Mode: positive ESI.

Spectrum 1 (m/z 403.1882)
strong (>30%): 334.118 335.126 [C19H20NaO4+] 403.188 [C24H28NaO4+ precursor]
medium (5-30%): 336.130
weak (<5%): 319.094 [C18H16NaO4+]
Annotation?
Ion C24H28NaO4+, likely [M+Na]+ of C24H28O4; structure open. (p = 0.98). It comes off at 9.3 min.
Structure candidates for C24H28O4 [M+Na]+, most likely first: Ponfolin, C=CC(C)(C)Oc1c2c(c(C(C)(C)C=C)c3oc(=O)ccc13)OC(C)(C)C=C2, p=0.26; Clausarin, C=CC(C)(C)c1cc2c(O)c3c(c(C(C)(C)C=C)c2oc1=O)OC(C)(C)C=C3, p=0.04; not listed, p=0.70

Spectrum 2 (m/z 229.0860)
strong (>30%): 229.087 [C14H13O3+ precursor]
medium (5-30%): 119.051 175.039 [C10H7O3+] 187.041 201.051 211.074 [C14H11O2+] 213.054 [C13H9O3+] 214.064
weak (<5%): 142.077 167.088 168.059 173.061 176.047 181.956 182.123 199.037 201.090 [C13H13O2+] 214.125
What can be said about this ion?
Composition C14H13O3+; not identified further. (p = 0.99). It comes off at 9.3 min.
Structure candidates, most likely first: Seselin, CC1(C)C=Cc2c(ccc3ccc(=O)oc23)O1 as [M+H]+, p=0.18; Marmesin, CC(C)(O)C1Cc2cc3ccc(=O)oc3cc2O1 as [M+H-H2O]+, p=0.12; not listed, p=0.70

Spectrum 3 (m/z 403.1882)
strong (>30%): 335.126 [C19H20NaO4+] 403.188 [C24H28NaO4+ precursor]
medium (5-30%): 334.118 336.131
Identity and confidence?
Ion C24H28NaO4+, likely [M+Na]+ of C24H28O4; structure open. (p = 0.96). It comes off at 9.4 min.
Structure candidates for C24H28O4 [M+Na]+, most likely first: Ponfolin, C=CC(C)(C)Oc1c2c(c(C(C)(C)C=C)c3oc(=O)ccc13)OC(C)(C)C=C2, p=0.26; Clausarin, C=CC(C)(C)c1cc2c(O)c3c(c(C(C)(C)C=C)c2oc1=O)OC(C)(C)C=C3, p=0.04; not listed, p=0.70

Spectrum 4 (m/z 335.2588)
strong (>30%): 317.248 [C21H33O2+] 335.254 [C21H35O3+ precursor]
medium (5-30%): 95.086 [C7H11+] 97.102 [C7H13+] 109.103 123.118 [C9H15+] 133.100 [C10H13+] 135.097 138.137 154.090 159.116 [C12H15+] 161.138 167.076 173.134 [C13H17+] 202.869 235.158 291.268 [C20H35O+] 299.235 [C21H31O+]
Which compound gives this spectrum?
Composition C21H35O3+; not identified further. (p = 0.98). It comes off at 9.7 min.
Structure candidates for C21H34O3 [M+H]+, most likely first: CC12CCC(O)CC1CCC1C2CCC2(C)C3CCC12OC(O)C3, p=0.08; CC(=O)C1(O)CCC2C3CCC4CC(O)CCC4(C)C3CCC21C, p=0.06; not listed, p=0.86

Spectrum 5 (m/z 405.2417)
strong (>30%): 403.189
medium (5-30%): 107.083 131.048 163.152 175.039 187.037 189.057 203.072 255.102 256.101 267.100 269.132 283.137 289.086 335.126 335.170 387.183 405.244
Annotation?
No annotation. It comes off at 9.9 min.

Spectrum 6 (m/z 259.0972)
strong (>30%): 259.098 [C15H15O4+ precursor]
medium (5-30%): 201.057 205.056 227.068 [C14H11O3+] 229.050 [C13H9O4+]
weak (<5%): 80.946 161.058 163.096 174.906 177.055 [C10H9O3+] 189.054 [C11H9O3+] 202.025 213.053 [C13H9O3+] 231.105 235.896 244.072 245.068 255.908
Best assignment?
Composition C15H15O4+; not identified further. (p = 0.99). It comes off at 10.3 min.
Structure candidates for C15H14O4 [M+H]+, most likely first: Xanthoxyletin, COc1c2c(cc3oc(=O)ccc13)OC(C)(C)C=C2, p=0.24; Alloxanthoxyletin, COc1cc2oc(=O)ccc2c2c1C=CC(C)(C)O2, p=0.10; 4-methoxy-8,8-dimethylpyrano[2,3-f]chromen-2-one, COc1cc(=O)oc2c3c(ccc12)OC(C)(C)C=C3, p=0.08; 5-Methoxyseselin, COc1cc2c(c3oc(=O)ccc13)C=CC(C)(C)O2, p=0.04; not listed, p=0.54

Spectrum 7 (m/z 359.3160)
strong (>30%): 267.268 [C18H35O+] 341.306 [C21H41O3+]
medium (5-30%): 81.068 83.086 [C6H11+] 85.102 [C6H13+] 95.085 [C7H11+] 97.102 [C7H13+] 109.101 [C8H13+] 111.115 123.116 [C9H15+] 137.133 [C10H17+] 249.256 [C18H33+] 268.271 285.283 342.306
weak (<5%): 75.043 151.148 303.290
Identity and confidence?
Composition C21H43O4+; not identified further. Class: Glycerolipids. (p = 1.00). It comes off at 10.4 min.

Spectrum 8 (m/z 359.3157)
strong (>30%): 267.269 [C18H35O+] 341.306 [C21H41O3+]
medium (5-30%): 81.068 83.085 [C6H11+] 85.101 [C6H13+] 95.087 [C7H11+] 97.101 [C7H13+] 109.101 [C8H13+] 111.116 [C8H15+] 123.118 [C9H15+] 249.260 268.270 285.279 [C18H37O2+] 342.308
weak (<5%): 99.116 [C7H15+] 113.133 137.131 [C10H17+] 359.318 [C21H43O4+ precursor]
Annotation?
C21H42O4, [M+H]+: MG 18:0 or an isomer (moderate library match). Compound class: monoacylglycerol. It comes off at 10.4 min.

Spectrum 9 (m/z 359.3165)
strong (>30%): 95.085 [C7H11+] 267.268 [C18H35O+] 341.306 [C21H41O3+]
medium (5-30%): 75.043 [C3H7O2+] 81.069 [C6H9+] 83.085 [C6H11+] 85.101 [C6H13+] 97.100 [C7H13+] 109.100 [C8H13+] 110.105 111.116 [C8H15+] 123.117 [C9H15+] 153.163 249.253 268.273 285.278 [C18H37O2+] 303.289 342.308
What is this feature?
Level 3: C21H42O4 | [M+H]+ | MG 18:0 or isomer. It comes off at 10.4 min.

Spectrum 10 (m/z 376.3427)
strong (>30%): 267.267 [C18H35O+] 341.306 [C21H41O3+] 359.316 [C21H43O4+]
medium (5-30%): 75.047 81.069 [C6H9+] 85.103 95.086 [C7H11+] 97.104 99.115 112.027 148.097 153.124 249.267 285.277 [C18H37O2+] 310.061 342.307 359.260 360.308 [C20H42NO4+]
Identity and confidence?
Composition C21H46NO4+; not identified further. (p = 0.98). It comes off at 10.4 min.

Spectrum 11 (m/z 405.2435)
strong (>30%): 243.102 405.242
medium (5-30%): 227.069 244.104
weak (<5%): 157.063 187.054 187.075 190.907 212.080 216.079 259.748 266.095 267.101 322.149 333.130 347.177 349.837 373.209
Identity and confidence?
Unknown. It comes off at 10.5 min.

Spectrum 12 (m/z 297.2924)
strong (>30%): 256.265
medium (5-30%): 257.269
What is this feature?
No confident match or formula. It comes off at 10.6 min.

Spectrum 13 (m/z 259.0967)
strong (>30%): 259.096 [C15H15O4+ precursor]
medium (5-30%): 205.048 [C11H9O4+] 217.048 [C12H9O4+] 229.050 [C13H9O4+]
weak (<5%): 147.042 153.063 170.072 185.098 [C13H13O+] 204.886 217.083 227.067 230.062 243.064 [C14H11O4+] 243.929 245.079 [C14H13O4+] 245.102 253.906 255.173
Annotation?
Composition C15H15O4+; not identified further. (p = 0.99). It comes off at 10.7 min.

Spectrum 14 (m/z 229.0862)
strong (>30%): 229.086 [C14H13O3+ precursor]
medium (5-30%): 159.043 [C10H7O2+] 175.040 [C10H7O3+] 213.054 [C13H9O3+]
weak (<5%): 129.069 [C10H9+] 142.953 145.956 155.091 163.938 163.964 173.058 [C11H9O2+] 185.061 [C12H9O2+] 186.955 187.039 [C11H7O3+] 187.074 [C12H11O2+] 188.986 214.061 215.073
What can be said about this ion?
Composition C14H13O3+; not identified further. (p = 0.98). It comes off at 11.0 min.

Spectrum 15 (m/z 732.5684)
strong (>30%): 552.498 [C34H66NO4+] 570.513 [C34H68NO5+] 571.510 [C38H67O3+]
medium (5-30%): 119.084 [C9H11+] 262.252 [C18H32N+] 280.260 281.260 298.277 534.492 [C34H64NO3+] 553.498 [C38H65O2+] 572.511
weak (<5%): 250.170 535.494 554.495 [C37H64NO2+] 570.448
Best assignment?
Ion C40H78NO10+, likely [M+H]+ of C40H77NO10; structure open. Class: Sphingolipids. (p = 0.94). It comes off at 11.3 min.

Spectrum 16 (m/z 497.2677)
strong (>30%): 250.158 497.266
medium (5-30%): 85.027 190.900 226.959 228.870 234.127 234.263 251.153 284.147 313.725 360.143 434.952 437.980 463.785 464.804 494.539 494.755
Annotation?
Not annotated. It comes off at 11.3 min.

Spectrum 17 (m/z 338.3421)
strong (>30%): 338.342 [C22H44NO+ precursor]
medium (5-30%): 321.315 [C22H41O+]
weak (<5%): 83.086 [C6H11+] 95.086 [C7H11+] 97.064 [C6H9O+] 97.101 [C7H13+] 100.076 [C5H10NO+] 109.102 [C8H13+] 111.117 [C8H15+] 114.091 [C6H12NO+] 121.101 [C9H13+] 128.107 [C7H14NO+] 135.117 [C10H15+] 142.123 [C8H16NO+] 149.132 [C11H17+] 156.139 [C9H18NO+] 303.304 [C22H39+] 322.322
Best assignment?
C22H43NO, seen as [M+H]+: FA 22:1 amide. Compound class: fatty acid amide. It comes off at 11.4 min.

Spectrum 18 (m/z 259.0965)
strong (>30%): 259.097 [C15H15O4+ precursor]
medium (5-30%): 189.056 [C11H9O3+] 201.055 [C12H9O3+] 205.045 217.051 [C12H9O4+] 229.050 [C13H9O4+] 243.065 [C14H11O4+]
weak (<5%): 145.119 174.102 181.066 [C13H9O+] 200.184 215.031 216.031 217.121 220.076 235.887 241.087 [C15H13O3+] 244.067
Annotation?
Composition C15H15O4+; not identified further. (p = 0.99). It comes off at 11.4 min.

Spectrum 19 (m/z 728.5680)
strong (>30%): 276.270 [C19H34N+] 548.507 [C35H66NO3+] 710.557 [C41H76NO8+] 711.568
medium (5-30%): 147.118 190.901 259.242 [C19H31+] 272.257 [C16H34NO2+] 277.271 294.281 [C19H36NO+] 295.280 530.494 [C35H64NO2+] 531.494 549.503 [C39H65O+] 599.509 600.508 601.521 [C39H69O4+] 724.991
What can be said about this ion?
[M+H]+ of HexCer 35:2;O3, C41H77NO9. (p = 0.94). It comes off at 12.0 min.

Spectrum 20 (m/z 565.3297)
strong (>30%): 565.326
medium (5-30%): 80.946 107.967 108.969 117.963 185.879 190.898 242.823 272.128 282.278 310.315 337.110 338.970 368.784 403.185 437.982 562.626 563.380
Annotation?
Unassigned. It comes off at 12.7 min.

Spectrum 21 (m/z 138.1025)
strong (>30%): 138.103 [C7H12N3+ precursor]
medium (5-30%): 83.061 [C4H7N2+] 122.083
weak (<5%): 116.971
Which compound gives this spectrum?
Ion C7H12N3+, likely [M+H]+ of C7H11N3; structure open. (p = 0.92). It comes off at 13.5 min.

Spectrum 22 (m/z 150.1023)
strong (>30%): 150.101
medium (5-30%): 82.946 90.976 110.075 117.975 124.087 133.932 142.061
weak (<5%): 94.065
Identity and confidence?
Unknown. It comes off at 13.9 min.

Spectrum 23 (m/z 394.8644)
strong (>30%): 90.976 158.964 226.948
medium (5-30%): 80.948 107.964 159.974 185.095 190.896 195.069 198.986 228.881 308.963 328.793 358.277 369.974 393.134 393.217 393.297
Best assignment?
No confident match or formula. It comes off at 14.2 min.

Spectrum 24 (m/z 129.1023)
strong (>30%): 87.092 [C4H11N2+] 129.101 [C6H13N2O+ precursor]
medium (5-30%): 88.092
weak (<5%): 85.046
What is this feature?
Ion C6H13N2O+, likely [M+H]+ of C6H12N2O; structure open. (p = 0.92). It comes off at 14.6 min.
Structure candidates for C6H12N2O [M+H]+, most likely first: 1-Acetylpiperazine, CC(=O)N1CCNCC1, p=0.28; not listed, p=0.72

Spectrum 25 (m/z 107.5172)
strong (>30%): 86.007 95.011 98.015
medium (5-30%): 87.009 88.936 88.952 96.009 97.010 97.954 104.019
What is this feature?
Unknown. It comes off at 14.8 min.

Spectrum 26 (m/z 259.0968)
strong (>30%): 259.096 [C15H15O4+ precursor]
medium (5-30%): 177.058 189.058 201.055 [C12H9O3+] 217.050 [C12H9O4+] 227.070 [C14H11O3+] 229.049 [C13H9O4+] 236.888 243.067 [C14H11O4+]
weak (<5%): 200.047 205.050 [C11H9O4+] 215.905 228.075 229.081 230.091 244.077 253.883 254.893
What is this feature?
Composition C15H15O4+; not identified further. (p = 0.97). It comes off at 14.9 min.

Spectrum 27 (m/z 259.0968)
strong (>30%): 259.096 [C15H15O4+ precursor]
medium (5-30%): 205.048 [C11H9O4+] 227.073 229.050 [C13H9O4+] 243.066 [C14H11O4+] 253.879
weak (<5%): 187.033 189.055 [C11H9O3+] 199.075 [C13H11O2+] 200.045 201.053 [C12H9O3+] 202.029 215.073 216.043 217.091 218.060 226.059 234.925
Best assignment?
Composition C15H15O4+; not identified further. (p = 0.97). It comes off at 14.9 min.
Structure candidates for C15H14O4 [M+H]+, most likely first: Luvangetin, COc1c2c(cc3ccc(=O)oc13)C=CC(C)(C)O2, p=0.07; 5-Methoxyseselin, COc1cc2c(c3oc(=O)ccc13)C=CC(C)(C)O2, p=0.05; Alloxanthoxyletin, COc1cc2oc(=O)ccc2c2c1C=CC(C)(C)O2, p=0.04; Xanthoxyletin, COc1c2c(cc3oc(=O)ccc13)OC(C)(C)C=C2, p=0.04; not listed, p=0.80

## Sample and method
Sample origin: Citrus sinensis
Acquired on: maXis 4G
Preparation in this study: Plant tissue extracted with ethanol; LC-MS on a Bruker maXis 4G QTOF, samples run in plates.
Sample metadata: hlb disease rating: 3; material: Roots; strain: Hamlin; health: Sick; genotype: rootstock: Swingle
Dataset: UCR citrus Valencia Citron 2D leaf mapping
